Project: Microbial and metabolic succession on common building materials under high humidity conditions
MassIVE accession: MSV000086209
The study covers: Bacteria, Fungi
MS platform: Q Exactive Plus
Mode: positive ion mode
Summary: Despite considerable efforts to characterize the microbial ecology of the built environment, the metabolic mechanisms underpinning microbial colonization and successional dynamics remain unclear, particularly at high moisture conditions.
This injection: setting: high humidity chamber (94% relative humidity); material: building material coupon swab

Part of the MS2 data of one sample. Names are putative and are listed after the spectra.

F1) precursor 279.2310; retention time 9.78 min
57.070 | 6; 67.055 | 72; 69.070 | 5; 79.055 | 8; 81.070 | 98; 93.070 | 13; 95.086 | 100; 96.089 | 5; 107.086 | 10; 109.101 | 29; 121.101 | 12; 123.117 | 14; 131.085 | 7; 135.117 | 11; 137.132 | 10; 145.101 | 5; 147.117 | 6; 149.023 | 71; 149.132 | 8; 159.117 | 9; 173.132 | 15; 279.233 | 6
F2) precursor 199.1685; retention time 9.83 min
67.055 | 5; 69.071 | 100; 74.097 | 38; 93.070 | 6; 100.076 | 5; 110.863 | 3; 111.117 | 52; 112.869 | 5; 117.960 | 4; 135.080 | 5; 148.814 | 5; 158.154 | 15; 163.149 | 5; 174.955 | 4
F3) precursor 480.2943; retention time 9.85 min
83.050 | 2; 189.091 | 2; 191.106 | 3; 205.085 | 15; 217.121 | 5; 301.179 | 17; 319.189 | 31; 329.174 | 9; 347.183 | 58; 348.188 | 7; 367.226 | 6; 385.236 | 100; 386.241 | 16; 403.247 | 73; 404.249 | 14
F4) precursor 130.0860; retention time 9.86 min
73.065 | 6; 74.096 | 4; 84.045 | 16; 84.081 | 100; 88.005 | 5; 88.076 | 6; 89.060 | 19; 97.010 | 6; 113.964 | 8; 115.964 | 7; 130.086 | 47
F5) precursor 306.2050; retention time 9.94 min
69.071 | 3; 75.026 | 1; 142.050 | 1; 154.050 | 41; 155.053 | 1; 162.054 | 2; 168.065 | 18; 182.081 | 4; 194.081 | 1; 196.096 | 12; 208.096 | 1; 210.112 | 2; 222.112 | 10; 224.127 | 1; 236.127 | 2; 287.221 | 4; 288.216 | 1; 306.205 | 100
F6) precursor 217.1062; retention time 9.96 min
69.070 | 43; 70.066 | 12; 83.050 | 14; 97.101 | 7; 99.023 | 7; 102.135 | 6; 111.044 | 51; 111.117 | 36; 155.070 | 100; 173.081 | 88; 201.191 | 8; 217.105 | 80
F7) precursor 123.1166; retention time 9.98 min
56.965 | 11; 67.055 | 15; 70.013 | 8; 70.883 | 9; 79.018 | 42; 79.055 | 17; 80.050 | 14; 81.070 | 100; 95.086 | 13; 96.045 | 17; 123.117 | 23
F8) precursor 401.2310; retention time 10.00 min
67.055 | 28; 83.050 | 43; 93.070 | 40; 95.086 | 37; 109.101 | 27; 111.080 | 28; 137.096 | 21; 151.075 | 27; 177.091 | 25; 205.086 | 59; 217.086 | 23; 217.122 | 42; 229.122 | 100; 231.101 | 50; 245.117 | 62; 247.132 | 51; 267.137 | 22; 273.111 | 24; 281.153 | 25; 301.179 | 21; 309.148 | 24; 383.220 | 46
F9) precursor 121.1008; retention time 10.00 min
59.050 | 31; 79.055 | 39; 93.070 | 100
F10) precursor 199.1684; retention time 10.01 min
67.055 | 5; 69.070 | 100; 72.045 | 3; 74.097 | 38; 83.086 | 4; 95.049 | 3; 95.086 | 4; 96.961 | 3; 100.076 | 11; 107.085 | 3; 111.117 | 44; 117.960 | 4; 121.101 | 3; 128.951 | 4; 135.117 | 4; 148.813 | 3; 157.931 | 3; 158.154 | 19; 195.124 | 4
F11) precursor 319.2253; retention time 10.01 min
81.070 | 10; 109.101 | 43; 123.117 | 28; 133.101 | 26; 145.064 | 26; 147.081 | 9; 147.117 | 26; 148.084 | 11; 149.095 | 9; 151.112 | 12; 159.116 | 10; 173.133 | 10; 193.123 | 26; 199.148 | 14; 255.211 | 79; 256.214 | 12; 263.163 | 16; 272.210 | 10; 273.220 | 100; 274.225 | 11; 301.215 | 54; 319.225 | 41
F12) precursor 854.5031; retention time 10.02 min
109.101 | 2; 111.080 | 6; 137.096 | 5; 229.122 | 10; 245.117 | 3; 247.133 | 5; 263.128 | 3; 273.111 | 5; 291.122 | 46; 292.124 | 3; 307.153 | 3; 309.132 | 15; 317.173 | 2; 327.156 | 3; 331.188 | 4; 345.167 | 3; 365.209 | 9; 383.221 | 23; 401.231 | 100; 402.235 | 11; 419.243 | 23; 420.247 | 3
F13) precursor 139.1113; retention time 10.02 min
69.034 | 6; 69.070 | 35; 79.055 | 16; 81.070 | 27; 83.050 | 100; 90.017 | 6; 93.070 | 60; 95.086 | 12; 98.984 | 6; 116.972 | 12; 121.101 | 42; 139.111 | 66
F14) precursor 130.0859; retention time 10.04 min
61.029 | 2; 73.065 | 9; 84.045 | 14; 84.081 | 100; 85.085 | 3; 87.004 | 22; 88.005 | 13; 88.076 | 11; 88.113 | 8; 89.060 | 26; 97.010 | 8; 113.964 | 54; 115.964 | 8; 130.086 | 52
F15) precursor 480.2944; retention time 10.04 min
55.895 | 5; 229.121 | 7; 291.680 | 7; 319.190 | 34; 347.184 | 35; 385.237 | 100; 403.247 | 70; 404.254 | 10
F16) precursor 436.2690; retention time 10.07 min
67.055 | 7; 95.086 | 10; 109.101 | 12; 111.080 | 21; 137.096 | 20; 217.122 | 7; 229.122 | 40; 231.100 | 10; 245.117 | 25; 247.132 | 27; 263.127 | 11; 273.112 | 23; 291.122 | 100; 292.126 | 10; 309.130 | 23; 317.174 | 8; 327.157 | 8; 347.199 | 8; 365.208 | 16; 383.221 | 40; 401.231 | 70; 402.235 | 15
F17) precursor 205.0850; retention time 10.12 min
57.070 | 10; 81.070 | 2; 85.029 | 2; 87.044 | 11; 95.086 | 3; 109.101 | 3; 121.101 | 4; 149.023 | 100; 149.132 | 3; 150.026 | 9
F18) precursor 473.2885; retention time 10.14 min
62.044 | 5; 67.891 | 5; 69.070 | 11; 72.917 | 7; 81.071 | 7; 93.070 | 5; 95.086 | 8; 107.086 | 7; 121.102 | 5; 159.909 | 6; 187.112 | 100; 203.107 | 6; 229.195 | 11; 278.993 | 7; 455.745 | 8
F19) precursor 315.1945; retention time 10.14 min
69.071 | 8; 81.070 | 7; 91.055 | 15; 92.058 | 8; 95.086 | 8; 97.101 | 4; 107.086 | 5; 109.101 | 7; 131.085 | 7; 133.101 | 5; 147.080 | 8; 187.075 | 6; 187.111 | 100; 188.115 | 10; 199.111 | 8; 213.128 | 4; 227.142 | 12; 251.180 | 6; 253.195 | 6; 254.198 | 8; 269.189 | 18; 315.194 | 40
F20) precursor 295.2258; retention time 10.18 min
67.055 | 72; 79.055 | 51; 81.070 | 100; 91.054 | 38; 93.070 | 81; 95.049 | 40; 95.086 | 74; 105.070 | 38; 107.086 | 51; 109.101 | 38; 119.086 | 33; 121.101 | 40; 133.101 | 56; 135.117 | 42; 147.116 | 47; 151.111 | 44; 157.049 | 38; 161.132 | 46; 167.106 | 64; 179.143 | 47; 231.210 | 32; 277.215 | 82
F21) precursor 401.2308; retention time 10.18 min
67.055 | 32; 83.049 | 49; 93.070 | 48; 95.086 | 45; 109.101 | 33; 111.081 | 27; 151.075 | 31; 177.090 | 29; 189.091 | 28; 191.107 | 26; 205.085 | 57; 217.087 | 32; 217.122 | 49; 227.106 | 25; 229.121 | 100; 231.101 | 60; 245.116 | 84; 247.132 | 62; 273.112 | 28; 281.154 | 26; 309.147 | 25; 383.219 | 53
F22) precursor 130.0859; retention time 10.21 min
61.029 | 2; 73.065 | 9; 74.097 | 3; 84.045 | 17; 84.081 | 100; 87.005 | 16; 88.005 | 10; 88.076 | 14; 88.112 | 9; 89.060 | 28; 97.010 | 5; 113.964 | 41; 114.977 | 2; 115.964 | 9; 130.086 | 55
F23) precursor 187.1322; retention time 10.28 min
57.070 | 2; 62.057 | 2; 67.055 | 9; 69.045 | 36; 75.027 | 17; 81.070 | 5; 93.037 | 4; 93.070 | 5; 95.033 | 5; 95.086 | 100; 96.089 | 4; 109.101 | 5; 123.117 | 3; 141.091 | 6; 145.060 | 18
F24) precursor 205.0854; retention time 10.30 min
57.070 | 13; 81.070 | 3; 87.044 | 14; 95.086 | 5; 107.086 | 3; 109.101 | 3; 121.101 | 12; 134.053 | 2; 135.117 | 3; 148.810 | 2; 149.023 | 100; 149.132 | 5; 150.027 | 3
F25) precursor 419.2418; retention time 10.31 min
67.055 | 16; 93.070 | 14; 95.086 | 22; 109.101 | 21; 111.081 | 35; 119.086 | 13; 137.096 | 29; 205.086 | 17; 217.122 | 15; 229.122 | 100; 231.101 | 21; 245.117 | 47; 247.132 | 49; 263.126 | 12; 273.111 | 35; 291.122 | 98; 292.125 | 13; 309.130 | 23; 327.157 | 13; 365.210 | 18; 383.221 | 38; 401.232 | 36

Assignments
F1 (279.2310): The ion is C18H31O2+. Class: Fatty Acyls.
Assigned peaks: m/z 279.233 precursor; m/z 149.132 C11H17+; m/z 147.117 C11H15+; m/z 145.101 C11H13+; m/z 137.132 C10H17+; m/z 135.117 C10H15+; m/z 131.085 C10H11+; m/z 123.117 C9H15+; m/z 121.101 C9H13+; m/z 109.101 C8H13+; m/z 107.086 C8H11+; m/z 95.086 C7H11+; m/z 93.070 C7H9+; m/z 81.070 C6H9+; m/z 79.055 C6H7+; m/z 69.070 C5H9+; m/z 67.055 C5H7+; m/z 57.070 C4H9+
F2 (199.1685): C12H23O2+; most likely C12H22O2 as [M+H]+. No structure assigned.
Assigned peaks: m/z 163.149 C12H19+ (2 H2O lost); m/z 111.117 C8H15+ (C4H8O2 lost); m/z 93.070 C7H9+; m/z 69.071 C5H9+; m/z 67.055 C5H7+
F3 (480.2943): C26H42NO7+; most likely C26H38O7 as [M+NH4]+. No structure assigned.
Possible structures for C26H38O7 [M+NH4]+ (probability): 0.11 COc1cc(OC)c2c(c1)C(CCCCCCCCCC(=O)CCC(C)OC(C)=O)OC2=O (in silico); 0.05 CJ-13, COc1cc(OC)c2c(c1)C(CCCCCCCCCC(CCC(C)=O)OC(C)=O)OC2=O; 0.84 other
Assigned peaks: m/z 403.247 C24H35O5+ (C2H7NO2 lost); m/z 385.236 C24H33O4+ (C2H9NO3 lost); m/z 367.226 C24H31O3+; m/z 319.189 C19H27O4+; m/z 301.179 C19H25O3+; m/z 217.121 C14H17O2+; m/z 205.085 C12H13O3+
F4 (130.0860): C6H12NO2+; most likely C6H11NO2 as [M+H]+. No structure assigned.
Possible structures for C6H11NO2 [M+H]+ (probability): 0.15 Pipecolic acid, O=C(O)C1CCCCN1; 0.07 cycloleucine, NC1(C(=O)O)CCCC1; 0.78 other
Assigned peaks: m/z 130.086 precursor; m/z 89.060 C4H9O2+ (C2H3N lost); m/z 88.076 C4H10NO+ (C2H2O lost); m/z 84.081 C5H10N+ (CH2O2 lost); m/z 84.045 C4H6NO+ (C2H6O lost); m/z 73.065 C4H9O+ (C2H3NO lost)
F5 (306.2050): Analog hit: 2-hydroxy-6,6a,8,10-tetramethyl-6,7,8,9,10,10a-hexahydroisochromeno[4,3-c]pyridin-1-one | CC1CC(C)C2c3c(ccn(O)c3=O)OC(C)C2(C)C1 | [M+H]+ | delta +28.0313 | +C2H4. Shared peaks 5, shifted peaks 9. So [M+H]+ of C18H27NO3. Treat the relationship as a lead only.
Assigned peaks: m/z 306.205 precursor; m/z 236.127 C13H18NO3+ (C5H10 lost); m/z 224.127 C12H18NO3+ (C6H10 lost); m/z 222.112 C12H16NO3+ (C6H12 lost); m/z 210.112 C11H16NO3+ (C7H12 lost); m/z 208.096 C11H14NO3+ (C7H14 lost); m/z 196.096 C10H14NO3+; m/z 194.081 C10H12NO3+; m/z 182.081 C9H12NO3+; m/z 168.065 C8H10NO3+; m/z 162.054 C9H8NO2+; m/z 154.050 C7H8NO3+
F6 (217.1062): Not annotated.
F7 (123.1166): The ion is C9H15+.
Assigned peaks: m/z 123.117 precursor; m/z 95.086 C7H11+ (C2H4 lost); m/z 81.070 C6H9+ (C3H6 lost); m/z 79.055 C6H7+ (C3H8 lost); m/z 67.055 C5H7+ (C4H8 lost)
F8 (401.2310): The ion is C24H33O5+.
Assigned peaks: m/z 383.220 C24H31O4+ (H2O lost); m/z 301.179 C19H25O3+; m/z 281.153 C19H21O2+; m/z 273.111 C16H17O4+; m/z 267.137 C18H19O2+; m/z 247.132 C15H19O3+; m/z 245.117 C15H17O3+; m/z 231.101 C14H15O3+; m/z 229.122 C15H17O2+; m/z 217.122 C14H17O2+; m/z 217.086 C13H13O3+; m/z 205.086 C12H13O3+; m/z 177.091 C11H13O2+; m/z 151.075 C9H11O2+; m/z 137.096 C9H13O+; m/z 111.080 C7H11O+; m/z 109.101 C8H13+; m/z 95.086 C7H11+; m/z 93.070 C7H9+; m/z 83.050 C5H7O+; m/z 67.055 C5H7+
F9 (121.1008): The ion is C9H13+.
Possible structures for C9H14O [M+H-H2O]+ (probability): 0.06 2-methylocta-3,5,7-trien-2-ol, C=CC=CC=CC(C)(C)O; 0.05 CC(=O)C1CC=C(C)CC1; 0.89 other
Assigned peaks: m/z 93.070 C7H9+ (C2H4 lost); m/z 79.055 C6H7+ (C3H6 lost)
F10 (199.1684): C12H23O2+; most likely C12H22O2 as [M+H]+. No structure assigned.
Assigned peaks: m/z 111.117 C8H15+ (C4H8O2 lost); m/z 95.086 C7H11+; m/z 83.086 C6H11+; m/z 69.070 C5H9+; m/z 67.055 C5H7+
F11 (319.2253): The ion is C20H31O3+. Class: Prenol lipids.
Assigned peaks: m/z 319.225 precursor; m/z 301.215 C20H29O2+ (H2O lost); m/z 273.220 C19H29O+ (CH2O2 lost); m/z 255.211 C19H27+ (CH2O2 + H2O lost); m/z 199.148 C15H19+; m/z 193.123 C12H17O2+; m/z 173.133 C13H17+; m/z 159.116 C12H15+; m/z 151.112 C10H15O+; m/z 147.117 C11H15+; m/z 147.081 C10H11O+; m/z 145.064 C10H9O+; m/z 133.101 C10H13+; m/z 123.117 C9H15+; m/z 109.101 C8H13+; m/z 81.070 C6H9+
F12 (854.5031): C48H72NO12+; most likely C24H34O6 as [2M+NH4]+. No structure assigned. Another ion of the same compound would help confirm this.
Assigned peaks: m/z 419.243 C24H35O6+; m/z 401.231 C24H33O5+; m/z 383.221 C24H31O4+; m/z 365.209 C24H29O3+; m/z 291.122 C16H19O5+; m/z 273.111 C16H17O4+; m/z 247.133 C15H19O3+; m/z 229.122 C15H17O2+; m/z 137.096 C9H13O+; m/z 111.080 C7H11O+
F13 (139.1113): The ion is C9H15O+.
Possible structures for C9H14O [M+H]+ (probability): 0.15 2,4-Nonadienal, CCCCC=CC=CC=O; 0.10 Isophorone, CC1=CC(=O)CC(C)(C)C1; 0.04 CC(C)C1C=CC(=O)CC1; 0.71 other
Assigned peaks: m/z 139.111 precursor; m/z 121.101 C9H13+ (H2O lost); m/z 95.086 C7H11+ (C2H4O lost); m/z 93.070 C7H9+ (C2H6O lost); m/z 83.050 C5H7O+ (C4H8 lost); m/z 81.070 C6H9+ (C3H6O lost); m/z 79.055 C6H7+ (C3H8O lost); m/z 69.070 C5H9+ (C4H6O lost); m/z 69.034 C4H5O+ (C5H10 lost)
F14 (130.0859): C6H12NO2+; most likely C6H11NO2 as [M+H]+. No structure assigned. Class: Carboxylic acids and derivatives.
Possible structures for C6H11NO2 [M+H]+ (probability): 0.19 Pipecolic acid, O=C(O)C1CCCCN1; 0.07 cycloleucine, NC1(C(=O)O)CCCC1; 0.04 N-Methyl-L-proline, CN1CCCC1C(=O)O; 0.04 2-iminohexanoic acid, CCCCC(=N)C(=O)O; 0.66 other
Assigned peaks: m/z 130.086 precursor; m/z 89.060 C4H9O2+ (C2H3N lost); m/z 88.076 C4H10NO+ (C2H2O lost); m/z 84.081 C5H10N+ (CH2O2 lost); m/z 84.045 C4H6NO+ (C2H6O lost); m/z 73.065 C4H9O+ (C2H3NO lost)
F15 (480.2944): C26H42NO7+; most likely C26H38O7 as [M+NH4]+. No structure assigned.
Possible structures for C26H38O7 [M+NH4]+ (probability): 0.11 COc1cc(OC)c2c(c1)C(CCCCCCCCCC(=O)CCC(C)OC(C)=O)OC2=O (in silico); 0.05 CJ-13, COc1cc(OC)c2c(c1)C(CCCCCCCCCC(CCC(C)=O)OC(C)=O)OC2=O; 0.84 other
Assigned peaks: m/z 403.247 C24H35O5+ (C2H7NO2 lost); m/z 385.237 C24H33O4+ (C2H9NO3 lost); m/z 347.184 C20H27O5+; m/z 319.190 C19H27O4+; m/z 229.121 C15H17O2+
F16 (436.2690): C24H38NO6+; most likely C24H34O6 as [M+NH4]+. No structure assigned.
Possible structures for C24H34O6 [M+NH4]+ (probability): 0.09 CJ-13, COc1cc(OC)c2c(c1)C(CCCCCCC1CCC3(CCC(C)O3)O1)OC2=O; 0.07 COc1cc(OC)c2c(c1)C(CCCCCC(=O)CCCC1CCC(C)O1)OC2=O; 0.03 COc1cc(OC)c2c(c1)C(CCCCCC1CCCC3(CCC(C)O3)O1)OC2=O; 0.81 other
Assigned peaks: m/z 401.231 C24H33O5+ (H2O + NH3 lost); m/z 383.221 C24H31O4+ (2 H2O + NH3 lost); m/z 347.199 C24H27O2+ (H11NO4 lost); m/z 317.174 C19H25O4+; m/z 291.122 C16H19O5+; m/z 263.127 C15H19O4+; m/z 247.132 C15H19O3+; m/z 245.117 C15H17O3+; m/z 229.122 C15H17O2+; m/z 217.122 C14H17O2+; m/z 137.096 C9H13O+; m/z 111.080 C7H11O+; m/z 109.101 C8H13+; m/z 95.086 C7H11+; m/z 67.055 C5H7+
F17 (205.0850): The ion is C12H13O3+.
Assigned peaks: m/z 149.023 C8H5O3+ (C4H8 lost); m/z 121.101 C9H13+ (C3O3 lost); m/z 87.044 C4H7O2+; m/z 57.070 C4H9+
F18 (473.2885): The ion is C28H41O6+.
Assigned peaks: m/z 229.195 C17H25+; m/z 203.107 C13H15O2+; m/z 187.112 C13H15O+; m/z 121.102 C9H13+; m/z 107.086 C8H11+; m/z 95.086 C7H11+; m/z 93.070 C7H9+; m/z 81.071 C6H9+; m/z 69.070 C5H9+
F19 (315.1945): Tentative: 1,4a-dimethyl-9-oxo-7-propan-2-yl-3,4,10,10a-tetrahydro-2H-phenanthrene-1-carboxylic acid (C20H26O3, [M+H]+), CC(C)c1ccc2c(c1)C(=O)CC1C(C)(C(=O)O)CCCC21C, or a close isomer. Compound class: Lipids and lipid-like molecules > Prenol lipids.
Assigned peaks: m/z 315.194 precursor; m/z 269.189 C19H25O+ (CH2O2 lost); m/z 253.195 C19H25+ (CH2O3 lost); m/z 251.180 C19H23+ (CH2O2 + H2O lost); m/z 227.142 C16H19O+ (C4H8O2 lost); m/z 213.128 C15H17O+; m/z 187.111 C13H15O+; m/z 147.080 C10H11O+; m/z 131.085 C10H11+; m/z 107.086 C8H11+
F20 (295.2258): The ion is C18H31O3+.
Assigned peaks: m/z 277.215 C18H29O2+ (H2O lost); m/z 231.210 C17H27+ (CH2O2 + H2O lost); m/z 179.143 C12H19O+; m/z 167.106 C10H15O2+; m/z 161.132 C12H17+; m/z 151.111 C10H15O+; m/z 147.116 C11H15+; m/z 135.117 C10H15+; m/z 133.101 C10H13+; m/z 121.101 C9H13+; m/z 119.086 C9H11+; m/z 109.101 C8H13+; m/z 107.086 C8H11+; m/z 105.070 C8H9+; m/z 95.086 C7H11+; m/z 95.049 C6H7O+; m/z 93.070 C7H9+; m/z 91.054 C7H7+; m/z 81.070 C6H9+; m/z 79.055 C6H7+; m/z 67.055 C5H7+
F21 (401.2308): The ion is C24H33O5+.
Assigned peaks: m/z 281.154 C19H21O2+; m/z 273.112 C16H17O4+; m/z 247.132 C15H19O3+; m/z 245.116 C15H17O3+; m/z 231.101 C14H15O3+; m/z 229.121 C15H17O2+; m/z 227.106 C15H15O2+; m/z 217.122 C14H17O2+; m/z 217.087 C13H13O3+; m/z 205.085 C12H13O3+; m/z 191.107 C12H15O2+; m/z 189.091 C12H13O2+; m/z 151.075 C9H11O2+; m/z 111.081 C7H11O+; m/z 109.101 C8H13+; m/z 95.086 C7H11+; m/z 93.070 C7H9+; m/z 83.049 C5H7O+; m/z 67.055 C5H7+
F22 (130.0859): C6H12NO2+; most likely C6H11NO2 as [M+H]+. No structure assigned. Class: Carboxylic acids and derivatives.
Possible structures for C6H11NO2 [M+H]+ (probability): 0.19 Pipecolic acid, O=C(O)C1CCCCN1; 0.07 cycloleucine, NC1(C(=O)O)CCCC1; 0.04 N-Methyl-L-proline, CN1CCCC1C(=O)O; 0.04 2-iminohexanoic acid, CCCCC(=N)C(=O)O; 0.66 other
Assigned peaks: m/z 130.086 precursor; m/z 89.060 C4H9O2+ (C2H3N lost); m/z 88.076 C4H10NO+ (C2H2O lost); m/z 84.081 C5H10N+ (CH2O2 lost); m/z 84.045 C4H6NO+ (C2H6O lost); m/z 73.065 C4H9O+ (C2H3NO lost)
F23 (187.1322): C10H19O3+; most likely C10H18O3 as [M+H]+. No structure assigned.
Assigned peaks: m/z 141.091 C8H13O2+ (C2H6O lost); m/z 109.101 C8H13+ (C2H6O3 lost); m/z 95.086 C7H11+ (C3H8O3 lost); m/z 93.070 C7H9+ (C3H10O3 lost); m/z 81.070 C6H9+; m/z 67.055 C5H7+
F24 (205.0854): The ion is C12H13O3+. Class: Benzene and substituted derivatives.
Assigned peaks: m/z 149.023 C8H5O3+ (C4H8 lost); m/z 121.101 C9H13+ (C3O3 lost); m/z 87.044 C4H7O2+; m/z 57.070 C4H9+
F25 (419.2418): The ion is C24H35O6+.
Assigned peaks: m/z 401.232 C24H33O5+ (H2O lost); m/z 383.221 C24H31O4+ (2 H2O lost); m/z 365.210 C24H29O3+ (3 H2O lost); m/z 291.122 C16H19O5+; m/z 273.111 C16H17O4+; m/z 247.132 C15H19O3+; m/z 245.117 C15H17O3+; m/z 231.101 C14H15O3+; m/z 229.122 C15H17O2+; m/z 217.122 C14H17O2+; m/z 205.086 C12H13O3+; m/z 137.096 C9H13O+; m/z 119.086 C9H11+; m/z 111.081 C7H11O+; m/z 109.101 C8H13+; m/z 95.086 C7H11+; m/z 93.070 C7H9+; m/z 67.055 C5H7+
